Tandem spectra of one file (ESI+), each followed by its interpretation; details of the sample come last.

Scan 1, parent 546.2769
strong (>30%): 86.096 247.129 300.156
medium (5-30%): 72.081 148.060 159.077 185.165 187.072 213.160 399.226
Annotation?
Ion C23H40N5O10+, likely [M+H]+ of C23H39N5O10; structure open. Likely class: Carboxylic acids and derivatives. Elutes at 2.7 min.
Chance of each structure for C23H39N5O10 [M+H]+: CCC(C)C(NC(=O)C(CCC(=O)O)NC(=O)CN)C(=O)NC(C(=O)NC(CCC(=O)O)C(=O)O)C(C)C (in silico): 0.13; not listed: 0.87

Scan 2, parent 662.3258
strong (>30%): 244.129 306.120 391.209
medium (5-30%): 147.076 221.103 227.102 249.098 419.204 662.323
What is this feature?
Peaks explained: 249.098 C11H13N4O3+, 244.129 C10H18N3O4+, 147.076 C5H11N2O3+. Ion C29H44N9O9+, likely [M+H]+ of C29H43N9O9; structure open. Likely class: Polypeptides. Elutes at 2.7 min.
Chance of each structure for C29H43N9O9 [M+H]+: CC(C)CC(NC(=O)CNC(=O)C(Cc1cnc[nH]1)NC(=O)C1CCC(=O)N1)C(=O)N1CCCC1C(=O)NC(CCC(N)=O)C(=O)O (in silico): 0.12; CCC(C)C(NC(=O)CNC(=O)C(Cc1cnc[nH]1)NC(=O)C1CCC(=O)N1)C(=O)N1CCCC1C(=O)NC(CCC(N)=O)C(=O)O (in silico): 0.09; not listed: 0.79

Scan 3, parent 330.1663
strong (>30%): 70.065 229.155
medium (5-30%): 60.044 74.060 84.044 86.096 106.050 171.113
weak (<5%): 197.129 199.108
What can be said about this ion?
Fragments: 229.155 C11H21N2O3+, 171.113 C8H15N2O2+, 86.096 C5H12N+, 84.044 C4H6NO+, 74.060 C3H8NO+, 70.065 C4H8N+. The ion is C14H24N3O6+. Elutes at 2.8 min.

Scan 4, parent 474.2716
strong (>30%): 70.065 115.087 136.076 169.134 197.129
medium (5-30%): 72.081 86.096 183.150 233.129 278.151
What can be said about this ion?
Fragment formulas: 115.087 C5H11N2O+, 70.065 C4H8N+. Ion C24H36N5O5+, likely [M+H]+ of C24H35N5O5; structure open. Elutes at 2.8 min.
Chance of each structure for C24H35N5O5 [M+H]+: CC(C)C(N)C(=O)N1CCCC1C(=O)NC(Cc1ccc(O)cc1)C(=O)N1CCCC1C(N)=O (in silico): 0.06; CC(C)C(NC(=O)C1CCCN1C(=O)C(N)Cc1ccc(O)cc1)C(=O)N1CCCC1C(N)=O: 0.04; not listed: 0.90

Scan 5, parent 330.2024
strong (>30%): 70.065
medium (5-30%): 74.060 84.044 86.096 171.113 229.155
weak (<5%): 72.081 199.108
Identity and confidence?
Fragments: 229.155 C11H21N2O3+, 70.065 C4H8N+. Ion C15H28N3O5+, likely [M+H]+ of C15H27N3O5; structure open. Elutes at 2.8 min.
Chance of each structure for C15H27N3O5 [M+H]+: Thr-Pro-Ile, CCC(C)C(NC(=O)C1CCCN1C(=O)C(N)C(C)O)C(=O)O: 0.50; Thr-Pro-Leu, CC(C)CC(NC(=O)C1CCCN1C(=O)C(N)C(C)O)C(=O)O: 0.09; not listed: 0.41

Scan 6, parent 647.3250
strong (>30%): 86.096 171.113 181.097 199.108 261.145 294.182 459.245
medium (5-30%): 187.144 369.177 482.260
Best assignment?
Fragment formulas: 459.245 C20H35N4O8+, 181.097 C9H13N2O2+. Ion C27H47N6O12+, likely [M+H]+ of C27H46N6O12; structure open. Likely class: Polypeptides. Elutes at 2.8 min.

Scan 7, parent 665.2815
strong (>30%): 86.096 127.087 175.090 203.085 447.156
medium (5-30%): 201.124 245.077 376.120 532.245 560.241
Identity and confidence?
Peaks explained: 376.120 C10H22N3O12+, 201.124 C9H17N2O3+, 175.090 C7H15N2OS+, 127.087 C6H11N2O+, 86.096 C5H12N+. Ion C26H45N6O12S+, likely [M+H]+ of C26H44N6O12S; structure open. Likely class: Polypeptides. Elutes at 2.8 min.

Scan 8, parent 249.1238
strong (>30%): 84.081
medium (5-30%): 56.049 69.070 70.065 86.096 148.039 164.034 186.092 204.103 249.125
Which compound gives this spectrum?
Assigned ions: 204.103 C12H14NO2+, 148.039 C8H6NO2+, 84.081 C5H10N+. Ion C13H17N2O3+, likely [M+H]+ of C13H16N2O3; structure open. Elutes at 2.8 min.

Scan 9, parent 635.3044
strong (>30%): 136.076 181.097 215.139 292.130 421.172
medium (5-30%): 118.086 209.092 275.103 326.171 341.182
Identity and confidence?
Fragment formulas: 292.130 C14H18N3O4+, 215.139 C10H19N2O3+, 136.076 C8H10NO+. Ion C29H43N6O10+, likely [M+H]+ of C29H42N6O10; structure open. Likely class: Carboxylic acids and derivatives. Elutes at 2.8 min.
Chance of each structure for C29H42N6O10 [M+H]+: CC(C)C(NC(=O)C1CCCN1C(=O)C(CCC(=O)O)NC(=O)C(CCC(N)=O)NC(=O)C(N)Cc1ccc(O)cc1)C(=O)O (in silico): 0.23; not listed: 0.77

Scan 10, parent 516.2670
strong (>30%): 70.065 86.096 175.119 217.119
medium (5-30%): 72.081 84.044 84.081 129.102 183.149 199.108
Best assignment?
Fragment formulas: 217.119 C9H17N2O4+, 175.119 C6H15N4O2+, 86.096 C5H12N+, 70.065 C4H8N+. Ion C22H38N5O9+, likely [M+H]+ of C22H37N5O9; structure open. Elutes at 2.8 min.

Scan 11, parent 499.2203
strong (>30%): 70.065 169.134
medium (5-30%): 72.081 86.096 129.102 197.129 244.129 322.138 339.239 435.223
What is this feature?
Ion C20H36N4NaO7S+, likely [M+Na]+ of C20H36N4O7S; structure open. Likely class: Polypeptides. This ion alone may not settle the call. Elutes at 2.8 min.

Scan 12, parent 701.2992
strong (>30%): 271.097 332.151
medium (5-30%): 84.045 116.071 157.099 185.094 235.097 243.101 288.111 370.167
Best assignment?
Unassigned. Elutes at 2.8 min.

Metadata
Source: Escherichia coli
Instrument: Orbitrap ID-X
Medium: LB
Method: Orbitrap ID-X LC-MS/MS
Extract: methanol pellet extraction
Project: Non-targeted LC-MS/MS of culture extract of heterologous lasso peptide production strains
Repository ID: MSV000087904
